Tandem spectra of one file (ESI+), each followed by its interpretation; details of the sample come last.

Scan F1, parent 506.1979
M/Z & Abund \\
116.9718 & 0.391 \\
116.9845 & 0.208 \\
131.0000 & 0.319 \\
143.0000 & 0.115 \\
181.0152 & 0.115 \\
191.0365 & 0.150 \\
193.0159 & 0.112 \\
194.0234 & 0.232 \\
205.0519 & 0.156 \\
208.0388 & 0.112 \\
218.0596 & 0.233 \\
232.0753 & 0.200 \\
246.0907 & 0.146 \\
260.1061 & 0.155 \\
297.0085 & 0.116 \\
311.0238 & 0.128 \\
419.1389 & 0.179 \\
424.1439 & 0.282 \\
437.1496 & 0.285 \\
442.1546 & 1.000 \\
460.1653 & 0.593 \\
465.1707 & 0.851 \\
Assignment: Unknown. Observed at 4.7 min.

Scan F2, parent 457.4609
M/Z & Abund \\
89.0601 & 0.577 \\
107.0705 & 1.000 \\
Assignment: Best ion formula, uncertain: C29H61O3+. Observed at 4.7 min.
Peak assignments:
  m/z 107.0705 C4H11O3+
Structure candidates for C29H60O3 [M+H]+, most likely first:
  CCCCCCCCCCCCCCCCCCCCCCCCCOCCOCCO (in silico) (0.15)
  none of these (0.85)

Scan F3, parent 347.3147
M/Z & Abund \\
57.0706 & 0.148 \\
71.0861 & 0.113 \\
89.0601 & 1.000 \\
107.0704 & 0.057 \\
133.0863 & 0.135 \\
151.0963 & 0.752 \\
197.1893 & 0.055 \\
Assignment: Likely formula C20H42O4 ([M+H]+, ion C20H43O4+). Likely class: Organooxygen compounds. Observed at 4.7 min.
Peak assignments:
  m/z 57.0706 C4H9+
  m/z 71.0861 C5H11+
  m/z 107.0704 C4H11O3+
  m/z 151.0963 C6H15O4+
Structure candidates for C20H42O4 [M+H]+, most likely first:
  2-[2-(2-tetradecoxyethoxy)ethoxy]ethanol, CCCCCCCCCCCCCCOCCOCCOCCO (0.62)
  none of these (0.38)

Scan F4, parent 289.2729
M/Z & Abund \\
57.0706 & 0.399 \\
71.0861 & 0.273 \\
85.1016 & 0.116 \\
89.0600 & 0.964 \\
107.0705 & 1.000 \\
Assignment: Likely formula C17H36O3 ([M+H]+, ion C17H37O3+). Likely class: Organooxygen compounds. Observed at 4.8 min.
Peak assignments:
  m/z 57.0706 C4H9+
  m/z 71.0861 C5H11+
  m/z 85.1016 C6H13+
  m/z 107.0705 C4H11O3+
Structure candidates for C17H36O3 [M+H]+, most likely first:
  2-(2-tridecoxyethoxy)ethanol, CCCCCCCCCCCCCOCCOCCO (0.27)
  none of these (0.73)

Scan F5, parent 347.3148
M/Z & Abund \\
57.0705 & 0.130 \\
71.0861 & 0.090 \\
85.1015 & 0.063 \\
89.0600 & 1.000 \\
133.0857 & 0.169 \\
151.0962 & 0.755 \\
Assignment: Likely formula C20H42O4 ([M+H]+, ion C20H43O4+). Likely class: Organooxygen compounds. Observed at 5.3 min.
Peak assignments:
  m/z 57.0705 C4H9+
  m/z 71.0861 C5H11+
  m/z 85.1015 C6H13+
  m/z 151.0962 C6H15O4+
Structure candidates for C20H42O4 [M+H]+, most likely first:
  2-[2-(2-tetradecoxyethoxy)ethoxy]ethanol, CCCCCCCCCCCCCCOCCOCCOCCO (0.63)
  none of these (0.37)

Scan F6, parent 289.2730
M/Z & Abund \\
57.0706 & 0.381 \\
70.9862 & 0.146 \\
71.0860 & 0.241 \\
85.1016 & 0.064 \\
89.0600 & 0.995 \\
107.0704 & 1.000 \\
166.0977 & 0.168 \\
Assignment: Likely formula C17H36O3 ([M+H]+, ion C17H37O3+). Likely class: Organooxygen compounds. Observed at 5.4 min.
Peak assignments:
  m/z 57.0706 C4H9+
  m/z 71.0860 C5H11+
  m/z 85.1016 C6H13+
  m/z 107.0704 C4H11O3+
Structure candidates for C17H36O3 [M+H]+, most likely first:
  2-(2-tridecoxyethoxy)ethanol, CCCCCCCCCCCCCOCCOCCO (0.27)
  none of these (0.73)

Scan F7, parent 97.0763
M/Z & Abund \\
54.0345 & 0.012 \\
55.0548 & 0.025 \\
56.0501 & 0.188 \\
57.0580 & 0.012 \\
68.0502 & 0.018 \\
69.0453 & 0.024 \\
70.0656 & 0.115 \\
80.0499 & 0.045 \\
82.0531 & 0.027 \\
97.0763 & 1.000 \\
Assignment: Composition C5H9N2+; not identified further. Observed at 5.4 min.
Peak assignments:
  m/z 54.0345 C3H4N+ (loss of C2H5N)
  m/z 55.0548 C4H7+ (loss of CH2N2)
  m/z 56.0501 C3H6N+ (loss of C2H3N)
  m/z 68.0502 C4H6N+ (loss of CH3N)
  m/z 69.0453 C3H5N2+ (loss of C2H4)
  m/z 70.0656 C4H8N+ (loss of HCN)
  m/z 80.0499 C5H6N+ (loss of NH3)
  m/z 97.0763 C5H9N2+ precursor

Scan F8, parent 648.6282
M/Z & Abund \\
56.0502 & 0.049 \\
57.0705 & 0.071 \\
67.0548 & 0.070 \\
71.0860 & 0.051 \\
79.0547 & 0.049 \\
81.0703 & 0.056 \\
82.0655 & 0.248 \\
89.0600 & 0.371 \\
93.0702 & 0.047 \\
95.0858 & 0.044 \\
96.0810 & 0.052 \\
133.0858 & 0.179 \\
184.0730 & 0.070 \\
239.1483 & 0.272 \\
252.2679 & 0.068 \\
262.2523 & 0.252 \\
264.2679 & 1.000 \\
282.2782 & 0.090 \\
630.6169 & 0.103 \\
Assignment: Head-group and chain ions give ceramide: Cer 18:1;O2/24:1, C42H81NO3, [M+H]+. Observed at 5.4 min.
Peak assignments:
  m/z 56.0502 C3H6N+
  m/z 57.0705 C4H9+
  m/z 67.0548 C5H7+
  m/z 71.0860 C5H11+
  m/z 79.0547 C6H7+
  m/z 81.0703 C6H9+
  m/z 82.0655 C5H8N+
  m/z 93.0702 C7H9+
  m/z 95.0858 C7H11+
  m/z 96.0810 C6H10N+
  m/z 252.2679 C17H34N+
  m/z 262.2523 C18H32N+
  m/z 264.2679 C18H34N+
  m/z 630.6169 C42H80NO2+ (loss of H2O)

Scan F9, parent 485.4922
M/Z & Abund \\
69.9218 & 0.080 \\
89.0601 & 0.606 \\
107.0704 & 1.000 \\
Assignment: Formula only (level 4): C31H64O3, [M+H]+. Observed at 5.5 min.
Peak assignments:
  m/z 107.0704 C4H11O3+

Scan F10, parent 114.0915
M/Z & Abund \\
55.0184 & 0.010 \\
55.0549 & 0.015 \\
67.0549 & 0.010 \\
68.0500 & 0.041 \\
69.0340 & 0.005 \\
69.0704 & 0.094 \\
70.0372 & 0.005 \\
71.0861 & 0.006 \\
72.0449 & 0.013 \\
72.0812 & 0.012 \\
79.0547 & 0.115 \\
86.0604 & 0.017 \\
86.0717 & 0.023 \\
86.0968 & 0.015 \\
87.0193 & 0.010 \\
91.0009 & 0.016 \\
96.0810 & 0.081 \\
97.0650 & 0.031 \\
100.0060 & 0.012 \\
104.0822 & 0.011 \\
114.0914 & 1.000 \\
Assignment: Composition C6H12NO+; not identified further. Observed at 5.6 min.
Peak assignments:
  m/z 55.0184 C3H3O+ (loss of C3H9N)
  m/z 55.0549 C4H7+ (loss of C2H5NO)
  m/z 67.0549 C5H7+ (loss of CH5NO)
  m/z 68.0500 C4H6N+ (loss of C2H6O)
  m/z 69.0340 C4H5O+ (loss of C2H7N)
  m/z 69.0704 C5H9+ (loss of CH3NO)
  m/z 71.0861 C5H11+ (loss of HNCO)
  m/z 72.0449 C3H6NO+ (loss of C3H6)
  m/z 72.0812 C4H10N+ (loss of C2H2O)
  m/z 79.0547 C6H7+ (loss of H2O + NH3)
  m/z 86.0604 C4H8NO+ (loss of C2H4)
  m/z 86.0968 C5H12N+ (loss of CO)
  m/z 96.0810 C6H10N+ (loss of H2O)
  m/z 97.0650 C6H9O+ (loss of NH3)
  m/z 114.0914 C6H12NO+ precursor

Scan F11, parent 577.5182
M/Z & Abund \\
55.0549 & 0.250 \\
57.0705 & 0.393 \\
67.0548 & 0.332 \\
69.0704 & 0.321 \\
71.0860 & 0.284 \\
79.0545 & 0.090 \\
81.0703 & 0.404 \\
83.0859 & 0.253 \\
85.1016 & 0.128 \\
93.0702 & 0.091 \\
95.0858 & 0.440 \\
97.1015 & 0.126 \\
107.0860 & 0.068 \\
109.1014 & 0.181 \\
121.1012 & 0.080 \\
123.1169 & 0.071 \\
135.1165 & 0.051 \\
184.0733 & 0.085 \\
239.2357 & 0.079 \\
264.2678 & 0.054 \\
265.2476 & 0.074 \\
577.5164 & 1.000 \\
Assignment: [M+H-H2O]+ of DG 34:1, C37H70O5; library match, given at the level the spectrum supports. Only the total of carbons and double bonds is known. Compound class: diacylglycerol. Observed at 5.6 min.
Peak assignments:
  m/z 55.0549 C4H7+
  m/z 57.0705 C4H9+
  m/z 67.0548 C5H7+
  m/z 69.0704 C5H9+
  m/z 71.0860 C5H11+
  m/z 79.0545 C6H7+
  m/z 81.0703 C6H9+
  m/z 83.0859 C6H11+
  m/z 85.1016 C6H13+
  m/z 93.0702 C7H9+
  m/z 95.0858 C7H11+
  m/z 97.1015 C7H13+
  m/z 107.0860 C8H11+
  m/z 109.1014 C8H13+
  m/z 121.1012 C9H13+
  m/z 123.1169 C9H15+
  m/z 135.1165 C10H15+
  m/z 577.5164 C37H69O4+ precursor

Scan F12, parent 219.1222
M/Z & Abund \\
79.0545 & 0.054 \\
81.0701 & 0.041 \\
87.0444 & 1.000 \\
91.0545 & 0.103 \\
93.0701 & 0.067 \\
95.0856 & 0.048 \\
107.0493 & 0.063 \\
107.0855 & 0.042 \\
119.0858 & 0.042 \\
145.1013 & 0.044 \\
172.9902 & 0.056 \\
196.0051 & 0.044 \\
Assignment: Composition C10H19O5+; not identified further. Observed at 5.7 min.
Peak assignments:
  m/z 79.0545 C6H7+
  m/z 81.0701 C6H9+
  m/z 87.0444 C4H7O2+
  m/z 91.0545 C7H7+
  m/z 93.0701 C7H9+
  m/z 95.0856 C7H11+
  m/z 107.0493 C7H7O+
  m/z 107.0855 C8H11+
  m/z 119.0858 C9H11+

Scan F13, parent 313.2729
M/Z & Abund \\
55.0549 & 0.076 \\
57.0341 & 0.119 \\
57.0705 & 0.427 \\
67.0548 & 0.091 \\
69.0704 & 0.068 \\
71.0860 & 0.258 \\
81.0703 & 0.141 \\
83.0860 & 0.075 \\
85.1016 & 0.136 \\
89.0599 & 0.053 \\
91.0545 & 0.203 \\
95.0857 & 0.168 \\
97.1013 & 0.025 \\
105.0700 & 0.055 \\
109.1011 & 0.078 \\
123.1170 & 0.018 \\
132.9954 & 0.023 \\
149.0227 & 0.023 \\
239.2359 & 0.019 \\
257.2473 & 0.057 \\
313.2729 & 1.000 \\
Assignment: Lipid MG 16:0 (C19H38O4, [M+H-H2O]+); chains and positions are not fixed. Observed at 5.8 min.
Peak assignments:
  m/z 55.0549 C4H7+
  m/z 57.0341 C3H5O+
  m/z 57.0705 C4H9+
  m/z 67.0548 C5H7+
  m/z 69.0704 C5H9+
  m/z 71.0860 C5H11+
  m/z 81.0703 C6H9+
  m/z 83.0860 C6H11+
  m/z 85.1016 C6H13+
  m/z 91.0545 C7H7+
  m/z 95.0857 C7H11+
  m/z 97.1013 C7H13+
  m/z 105.0700 C8H9+
  m/z 109.1011 C8H13+
  m/z 123.1170 C9H15+
  m/z 257.2473 C16H33O2+ (loss of C3H4O)
  m/z 313.2729 C19H37O3+ precursor

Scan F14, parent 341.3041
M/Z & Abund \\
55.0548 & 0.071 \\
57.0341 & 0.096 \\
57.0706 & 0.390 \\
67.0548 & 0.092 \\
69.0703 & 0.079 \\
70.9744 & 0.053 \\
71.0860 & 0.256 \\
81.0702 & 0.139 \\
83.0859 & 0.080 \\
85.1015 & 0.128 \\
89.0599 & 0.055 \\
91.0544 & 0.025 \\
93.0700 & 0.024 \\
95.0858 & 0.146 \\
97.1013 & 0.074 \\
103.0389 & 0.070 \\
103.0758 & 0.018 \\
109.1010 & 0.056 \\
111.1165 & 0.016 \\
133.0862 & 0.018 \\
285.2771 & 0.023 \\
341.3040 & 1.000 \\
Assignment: Composition C21H41O3+; not identified further. Observed at 6.0 min.
Peak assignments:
  m/z 55.0548 C4H7+
  m/z 57.0341 C3H5O+
  m/z 57.0706 C4H9+
  m/z 67.0548 C5H7+
  m/z 69.0703 C5H9+
  m/z 71.0860 C5H11+
  m/z 81.0702 C6H9+
  m/z 83.0859 C6H11+
  m/z 85.1015 C6H13+
  m/z 91.0544 C7H7+
  m/z 93.0700 C7H9+
  m/z 95.0858 C7H11+
  m/z 97.1013 C7H13+
  m/z 103.0389 C4H7O3+
  m/z 103.0758 C5H11O2+
  m/z 109.1010 C8H13+
  m/z 111.1165 C8H15+
  m/z 341.3040 C21H41O3+ precursor

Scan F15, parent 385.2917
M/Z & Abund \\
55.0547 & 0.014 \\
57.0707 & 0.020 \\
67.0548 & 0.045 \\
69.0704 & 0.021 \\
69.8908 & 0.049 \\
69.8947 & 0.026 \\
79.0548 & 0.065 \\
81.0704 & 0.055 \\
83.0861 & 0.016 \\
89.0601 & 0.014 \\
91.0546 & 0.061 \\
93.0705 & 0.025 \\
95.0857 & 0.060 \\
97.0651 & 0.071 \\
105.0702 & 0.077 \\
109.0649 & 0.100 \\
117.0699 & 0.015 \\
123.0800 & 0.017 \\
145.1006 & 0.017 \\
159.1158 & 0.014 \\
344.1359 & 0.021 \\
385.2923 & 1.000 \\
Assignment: Likely formula C20H42O5 ([M+Na]+, ion C20H42NaO5+). Likely class: Organooxygen compounds. Another ion of the same compound would help confirm this. Observed at 6.0 min.
Peak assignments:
  m/z 55.0547 C4H7+
  m/z 57.0707 C4H9+
  m/z 67.0548 C5H7+
  m/z 69.0704 C5H9+
  m/z 79.0548 C6H7+
  m/z 81.0704 C6H9+
  m/z 83.0861 C6H11+
  m/z 91.0546 C7H7+
  m/z 93.0705 C7H9+
  m/z 95.0857 C7H11+
  m/z 97.0651 C6H9O+
  m/z 105.0702 C8H9+
  m/z 109.0649 C7H9O+
  m/z 117.0699 C9H9+
  m/z 123.0800 C8H11O+
  m/z 145.1006 C11H13+
  m/z 385.2923 C20H42NaO5+ precursor

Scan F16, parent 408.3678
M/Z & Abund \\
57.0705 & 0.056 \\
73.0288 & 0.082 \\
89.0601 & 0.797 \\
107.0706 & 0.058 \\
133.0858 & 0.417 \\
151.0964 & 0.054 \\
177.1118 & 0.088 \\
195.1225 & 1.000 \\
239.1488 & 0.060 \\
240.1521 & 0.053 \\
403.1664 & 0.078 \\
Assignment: Likely formula C22H46O5 ([M+NH4]+, ion C22H50NO5+). Likely class: Organooxygen compounds. Observed at 6.1 min.
Peak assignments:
  m/z 57.0705 C4H9+
  m/z 73.0288 C3H5O2+
  m/z 107.0706 C4H11O3+
  m/z 151.0964 C6H15O4+
  m/z 195.1225 C8H19O5+
Structure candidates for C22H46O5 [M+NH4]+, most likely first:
  2-[2-[2-(2-tetradecoxyethoxy)ethoxy]ethoxy]ethanol, CCCCCCCCCCCCCCOCCOCCOCCOCCO (0.54)
  none of these (0.46)

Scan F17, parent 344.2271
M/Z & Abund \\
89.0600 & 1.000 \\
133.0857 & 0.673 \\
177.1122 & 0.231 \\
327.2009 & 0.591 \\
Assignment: [M+NH4]+ of C14H30O8: heptaethylene glycol, OCCOCCOCCOCCOCCOCCOCCO, or an isomer much like it. Observed at 6.2 min.
Peak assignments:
  m/z 89.0600 C4H9O2+
  m/z 327.2009 C14H31O8+ (loss of NH3)
Structure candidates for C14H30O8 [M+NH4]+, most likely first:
  heptaethylene glycol, OCCOCCOCCOCCOCCOCCOCCO (0.47)
  none of these (0.53)

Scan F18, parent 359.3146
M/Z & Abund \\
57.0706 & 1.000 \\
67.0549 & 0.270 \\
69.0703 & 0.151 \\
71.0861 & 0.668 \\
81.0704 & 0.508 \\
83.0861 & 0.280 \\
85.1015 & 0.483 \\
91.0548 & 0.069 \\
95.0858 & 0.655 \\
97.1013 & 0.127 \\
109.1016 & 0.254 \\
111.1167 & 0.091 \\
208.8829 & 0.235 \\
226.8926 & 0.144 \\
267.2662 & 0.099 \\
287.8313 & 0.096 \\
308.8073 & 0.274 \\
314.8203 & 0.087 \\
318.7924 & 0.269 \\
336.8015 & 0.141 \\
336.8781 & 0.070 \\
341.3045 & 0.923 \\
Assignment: Likely formula C21H42O4 ([M+H]+, ion C21H43O4+). Likely class: Glycerolipids. Observed at 6.5 min.
Peak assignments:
  m/z 57.0706 C4H9+
  m/z 67.0549 C5H7+
  m/z 69.0703 C5H9+
  m/z 71.0861 C5H11+
  m/z 81.0704 C6H9+
  m/z 83.0861 C6H11+
  m/z 85.1015 C6H13+
  m/z 91.0548 C7H7+
  m/z 95.0858 C7H11+
  m/z 97.1013 C7H13+
  m/z 109.1016 C8H13+
  m/z 111.1167 C8H15+
  m/z 341.3045 C21H41O3+ (loss of H2O)

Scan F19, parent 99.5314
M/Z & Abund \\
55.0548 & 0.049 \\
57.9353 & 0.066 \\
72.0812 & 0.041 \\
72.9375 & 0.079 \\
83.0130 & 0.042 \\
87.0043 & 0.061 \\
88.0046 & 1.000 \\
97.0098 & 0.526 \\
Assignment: Not annotated. Observed at 6.8 min.

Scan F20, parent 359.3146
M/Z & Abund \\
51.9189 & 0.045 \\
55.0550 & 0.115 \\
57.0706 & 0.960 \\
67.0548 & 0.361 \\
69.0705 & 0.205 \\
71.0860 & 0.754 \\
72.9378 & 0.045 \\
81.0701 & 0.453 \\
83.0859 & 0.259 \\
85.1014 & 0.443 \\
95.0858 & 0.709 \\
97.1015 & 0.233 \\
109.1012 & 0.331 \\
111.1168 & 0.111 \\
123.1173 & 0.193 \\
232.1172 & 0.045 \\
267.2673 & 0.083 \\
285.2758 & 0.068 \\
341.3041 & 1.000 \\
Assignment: Likely formula C21H42O4 ([M+H]+, ion C21H43O4+). Likely class: Glycerolipids. Observed at 7.4 min.
Peak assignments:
  m/z 55.0550 C4H7+
  m/z 57.0706 C4H9+
  m/z 67.0548 C5H7+
  m/z 69.0705 C5H9+
  m/z 71.0860 C5H11+
  m/z 81.0701 C6H9+
  m/z 83.0859 C6H11+
  m/z 85.1014 C6H13+
  m/z 95.0858 C7H11+
  m/z 97.1015 C7H13+
  m/z 109.1012 C8H13+
  m/z 111.1168 C8H15+
  m/z 123.1173 C9H15+
  m/z 341.3041 C21H41O3+ (loss of H2O)

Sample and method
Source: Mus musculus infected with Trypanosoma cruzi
Instrument: q-exactive plus
Run details: treatment: Trypanosoma cruzi infection; material: left ventricle, inner wall; health: chronic Chagas disease
Title: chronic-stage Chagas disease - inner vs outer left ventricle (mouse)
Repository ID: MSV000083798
